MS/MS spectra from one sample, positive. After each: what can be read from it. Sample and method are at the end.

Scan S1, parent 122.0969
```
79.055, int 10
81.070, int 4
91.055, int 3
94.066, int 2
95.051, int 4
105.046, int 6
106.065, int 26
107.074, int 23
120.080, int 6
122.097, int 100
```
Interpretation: Ion C8H12N+, likely [M+H]+ of C8H11N; structure open. Likely class: Pyridines and derivatives. Confidence 0.99. Retention 9.0 min.
Peak assignments: m/z 79.055 C6H7+ (loss of C2H5N); m/z 81.070 C6H9+ (loss of C2H3N); m/z 91.055 C7H7+ (loss of CH5N); m/z 94.066 C6H8N+ (loss of C2H4); m/z 106.065 C7H8N+ (loss of CH4); m/z 107.074 C7H9N+•; m/z 122.097 C8H12N+ precursor
Structure candidates for C8H11N [M+H]+, most likely first: 2,4,6-Trimethylpyridine, Cc1cc(C)nc(C)c1, p=0.38; 2,3,6-trimethylpyridine, Cc1ccc(C)c(C)n1, p=0.04; none of these, p=0.58

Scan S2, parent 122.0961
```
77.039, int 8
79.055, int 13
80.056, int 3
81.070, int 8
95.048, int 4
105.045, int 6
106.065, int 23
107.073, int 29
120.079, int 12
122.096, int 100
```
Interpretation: Ion C8H12N+, likely [M+H]+ of C8H11N; structure open. Confidence 0.89. Retention 7.6 min.
Peak assignments: m/z 77.039 C6H5+ (loss of C2H7N); m/z 79.055 C6H7+ (loss of C2H5N); m/z 81.070 C6H9+ (loss of C2H3N); m/z 106.065 C7H8N+ (loss of CH4); m/z 107.073 C7H9N+•; m/z 122.096 C8H12N+ precursor
Structure candidates for C8H11N [M+H]+, most likely first: 2,4,6-Trimethylpyridine, Cc1cc(C)nc(C)c1, p=0.21; 3,5-Xylidine, Cc1cc(C)cc(N)c1, p=0.04; 2,3-Xylidine, Cc1cccc(N)c1C, p=0.03; 2,4-Dimethylaniline, Cc1ccc(N)c(C)c1, p=0.03; none of these, p=0.69

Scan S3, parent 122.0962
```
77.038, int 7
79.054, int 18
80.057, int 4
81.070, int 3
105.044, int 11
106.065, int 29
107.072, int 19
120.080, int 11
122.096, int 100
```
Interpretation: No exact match. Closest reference: 3,5-Dimethylpyridine, Cc1cncc(C)c1 ([M+H]+ 108.0808), shifted by +14.0157 (+CH2). 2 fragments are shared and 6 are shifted. Likely C8H11N, observed as [M+H]+. Suggests one more CH2 (methylated form or homolog). The link is tentative. Retention 8.2 min.
Peak assignments: m/z 77.038 C6H5+ (loss of C2H7N); m/z 79.054 C6H7+ (loss of C2H5N); m/z 81.070 C6H9+ (loss of C2H3N); m/z 106.065 C7H8N+ (loss of CH4); m/z 107.072 C7H9N+•; m/z 122.096 C8H12N+ precursor

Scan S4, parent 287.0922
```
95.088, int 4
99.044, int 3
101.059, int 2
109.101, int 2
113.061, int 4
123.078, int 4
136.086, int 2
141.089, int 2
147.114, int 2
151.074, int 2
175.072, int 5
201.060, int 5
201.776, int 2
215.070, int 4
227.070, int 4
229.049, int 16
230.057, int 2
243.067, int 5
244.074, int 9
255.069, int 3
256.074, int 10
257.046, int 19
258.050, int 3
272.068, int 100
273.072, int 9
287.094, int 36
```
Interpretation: Ion C16H15O5+, likely [M+H]+ of C16H14O5; structure open. Confidence 0.96. Retention 3.8 min.
Peak assignments: m/z 215.070 C13H11O3+ (loss of C3H4O2); m/z 229.049 C13H9O4+ (loss of C3H6O); m/z 272.068 C15H12O5+•; m/z 287.094 C16H15O5+ precursor

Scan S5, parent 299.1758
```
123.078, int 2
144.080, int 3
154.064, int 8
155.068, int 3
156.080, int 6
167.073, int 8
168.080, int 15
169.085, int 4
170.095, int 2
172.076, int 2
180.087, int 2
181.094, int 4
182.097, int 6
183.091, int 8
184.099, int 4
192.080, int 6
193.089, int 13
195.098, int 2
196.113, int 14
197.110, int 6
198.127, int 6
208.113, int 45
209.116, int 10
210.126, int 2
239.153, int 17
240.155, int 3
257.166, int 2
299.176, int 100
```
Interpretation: Neutral formula C18H22N2O2 ([M+H]+); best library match Roquefortine A, SMILES CC(=O)OC1C(C)CN(C)C2Cc3c[nH]c4cccc(c34)C12. Retention 2.8 min.
Peak assignments: m/z 144.080 C10H10N+; m/z 167.073 C12H9N+•; m/z 168.080 C12H10N+; m/z 172.076 C11H10NO+; m/z 182.097 C13H12N+; m/z 183.091 C12H11N2+; m/z 193.089 C14H11N+•; m/z 208.113 C15H14N+ (loss of C3H9NO2); m/z 299.176 C18H23N2O2+ precursor

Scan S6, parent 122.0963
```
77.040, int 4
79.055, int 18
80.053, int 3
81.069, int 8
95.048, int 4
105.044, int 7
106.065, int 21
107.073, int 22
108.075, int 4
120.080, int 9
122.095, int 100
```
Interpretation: Ion formula C8H12N+; adduct and structure open. Confidence 0.92. Retention 7.7 min.
Peak assignments: m/z 81.069 C6H9+ (loss of C2H3N); m/z 106.065 C7H8N+ (loss of CH4); m/z 107.073 C7H9N+•; m/z 122.095 C8H12N+ precursor

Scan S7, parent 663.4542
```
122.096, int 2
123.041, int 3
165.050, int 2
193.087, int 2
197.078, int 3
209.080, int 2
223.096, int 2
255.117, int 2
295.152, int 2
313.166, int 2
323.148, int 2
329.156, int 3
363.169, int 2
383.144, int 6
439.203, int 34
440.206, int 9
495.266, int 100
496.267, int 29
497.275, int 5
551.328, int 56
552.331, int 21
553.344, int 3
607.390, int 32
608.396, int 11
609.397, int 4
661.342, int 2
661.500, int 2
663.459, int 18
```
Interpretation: Neutral formula C42H63O4P ([M+H]+); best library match Tris(2,4-di-tert-butylphenyl)phosphate, SMILES CC(C)(C)c1ccc(OP(=O)(Oc2ccc(C(C)(C)C)cc2C(C)(C)C)Oc2ccc(C(C)(C)C)cc2C(C)(C)C)c(C(C)(C)C)c1. Regioisomers cannot be ruled out by MS2. Belongs to Organic phosphoric acids and derivatives. Retention 8.6 min.
Peak assignments: m/z 439.203 C26H32O4P+; m/z 495.266 C30H40O4P+; m/z 551.328 C34H48O4P+; m/z 607.390 C38H56O4P+ (loss of C4H8); m/z 663.459 C42H64O4P+ precursor

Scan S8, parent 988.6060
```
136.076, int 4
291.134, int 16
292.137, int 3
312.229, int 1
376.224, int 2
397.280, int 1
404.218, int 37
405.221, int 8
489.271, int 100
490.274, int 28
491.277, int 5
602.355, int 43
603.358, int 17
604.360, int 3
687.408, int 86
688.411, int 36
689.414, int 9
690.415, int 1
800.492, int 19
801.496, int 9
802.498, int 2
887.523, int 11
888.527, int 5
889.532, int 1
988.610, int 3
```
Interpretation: No confident match or formula. Retention 4.3 min.

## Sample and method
Source: Trichoderma polysporum
MS platform: impact HD
Study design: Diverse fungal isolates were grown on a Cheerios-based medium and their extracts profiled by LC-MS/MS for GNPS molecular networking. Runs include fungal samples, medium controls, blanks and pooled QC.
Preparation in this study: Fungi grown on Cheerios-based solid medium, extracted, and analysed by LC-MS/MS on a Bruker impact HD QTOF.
Material: fungal culture extract
Medium: Cheerios-based medium
Project: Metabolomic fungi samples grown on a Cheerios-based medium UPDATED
